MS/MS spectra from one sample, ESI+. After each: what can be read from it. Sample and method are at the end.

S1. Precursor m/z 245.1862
69.071 99 C5H9+
86.097 1000 C5H12N+
93.070 23
115.039 51 C5H7O3+
121.102 51 C9H13+
132.102 29
245.187 52 C12H25N2O3+ precursor
ID: Composition C12H25N2O3+; not identified further. Likely class: Carboxylic acids and derivatives. Estimated probability 1.00. Retention 181 s. Energy setting: 40.

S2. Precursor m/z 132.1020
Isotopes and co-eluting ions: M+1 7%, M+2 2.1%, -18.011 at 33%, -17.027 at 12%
69.070 57 C5H9+ (CH5NO2 lost)
86.060 50 C4H8NO+ (C2H6O lost)
86.097 1000 C5H12N+ (CH2O2 lost)
87.100 29
90.056 57 C3H8NO2+ (C3H6 lost)
91.055 133
99.004 105
104.050 26
105.070 253
122.020 141
ID: Likely formula C6H13NO2 ([M+H]+, ion C6H14NO2+). Likely class: Carboxylic acids and derivatives. Estimated probability 0.99. Retention 179 s. Energy setting: 40.
Ranked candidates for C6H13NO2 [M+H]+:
Leucine, CC(C)CC(N)C(=O)O, p=15%
Isoleucine, CCC(C)C(N)C(=O)O, p=4%
Norleucine, CCCCC(N)C(=O)O, p=4%
other, p=77%

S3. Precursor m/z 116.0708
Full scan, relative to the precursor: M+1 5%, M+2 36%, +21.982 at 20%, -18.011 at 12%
60.045 22
70.066 1000 C4H8N+ (CH2O2 lost)
71.069 22
116.071 177 C5H10NO2+ precursor
ID: Composition C5H10NO2+; not identified further. Estimated probability 1.00. Retention 179 s. Energy setting: 40.

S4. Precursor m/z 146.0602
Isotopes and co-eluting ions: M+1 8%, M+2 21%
84.081 19
91.055 48 C7H7+ (C2HNO lost)
105.070 10
117.058 8
118.065 51 C8H8N+ (CO lost)
119.049 14 C8H7O+ (HCN lost)
119.086 16
128.050 341 C9H6N+ (H2O lost)
129.053 14
146.060 1000 C9H8NO+ precursor
ID: Composition C9H8NO+; not identified further. Estimated probability 1.00. Retention 182 s. Energy setting: 40.

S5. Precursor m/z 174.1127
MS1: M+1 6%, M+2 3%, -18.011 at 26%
86.097 1000 C5H12N+ (C3H4O3 lost)
87.100 25
118.065 67
128.050 100
128.107 154 C7H14NO+ (CH2O2 lost)
132.045 66
132.102 189 C6H14NO2+ (C2H2O lost)
146.060 924
147.064 45
ID: Likely formula C8H15NO3 ([M+H]+, ion C8H16NO3+). Likely class: Carboxylic acids and derivatives. Estimated probability 0.99. Retention 180 s. Energy setting: 40.
Ranked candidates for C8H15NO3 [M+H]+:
N-acetyl-l-leucine, CC(=O)NC(CC(C)C)C(=O)O, p=38%
N-acetyl-d-norleucine, CCCCC(NC(C)=O)C(=O)O, p=7%
N-Acetyl-allo-isoleucine, CCC(C)C(NC(C)=O)C(=O)O, p=4%
other, p=51%

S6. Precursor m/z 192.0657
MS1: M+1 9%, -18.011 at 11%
105.070 20
128.049 31
132.044 27
133.101 45
146.060 1000 C9H8NO+ (CH2O2 lost)
147.063 49
174.055 46 C10H8NO2+ (H2O lost)
192.065 24 C10H10NO3+ precursor
ID: Likely formula C10H9NO3 ([M+H]+, ion C10H10NO3+). Estimated probability 0.97. Retention 179 s. Energy setting: 40.
Ranked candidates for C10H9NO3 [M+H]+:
5-hydroxyindole-3-acetic acid, O=C(O)Cc1c[nH]c2ccc(O)cc12, p=39%
(2-oxo-2,3-dihydro-1H-indol-3-yl)acetic acid, O=C(O)CC1C(O)=Nc2ccccc21, p=7%
other, p=54%

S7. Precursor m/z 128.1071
55.055 386 C4H7+ (C3H7NO lost)
58.066 578 C3H8N+ (C4H6O lost)
69.071 203 C5H9+ (C2H5NO lost)
72.082 116 C4H10N+ (C3H4O lost)
82.066 536 C5H8N+ (C2H6O lost)
83.086 89 C6H11+ (CH3NO lost)
86.097 1000 C5H12N+ (C2H2O lost)
100.076 114 C5H10NO+ (C2H4 lost)
100.113 94 C6H14N+ (CO lost)
128.107 411 C7H14NO+ precursor
ID: Composition C7H14NO+; not identified further. Estimated probability 0.99. Retention 180 s. Energy setting: 40.

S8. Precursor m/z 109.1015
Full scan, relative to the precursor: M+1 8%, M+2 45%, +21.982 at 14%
55.055 89 C4H7+ (C4H6 lost)
65.039 57 C5H5+ (C3H8 lost)
67.055 1000 C5H7+ (C3H6 lost)
69.071 49 C5H9+ (C3H4 lost)
79.055 143 C6H7+ (C2H6 lost)
81.034 40
81.070 364 C6H9+ (C2H4 lost)
87.005 248
94.042 40
109.102 462 C8H13+ precursor
ID: Composition C8H13+; not identified further. Estimated probability 1.00. Retention 183 s. Energy setting: 40.

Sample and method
Sample origin: Mus musculus
Acquired on: ABI Sciex 5600 TripleTOF
Preparation in this study: Feces thawed on ice, homogenized in methanol/water (80:20), centrifuged, filtered; reversed-phase UPLC BEH C18 with ABI Sciex 5600 TripleTOF.
Material: Feces
Treatment: ovariectomy plus saline injection
Sample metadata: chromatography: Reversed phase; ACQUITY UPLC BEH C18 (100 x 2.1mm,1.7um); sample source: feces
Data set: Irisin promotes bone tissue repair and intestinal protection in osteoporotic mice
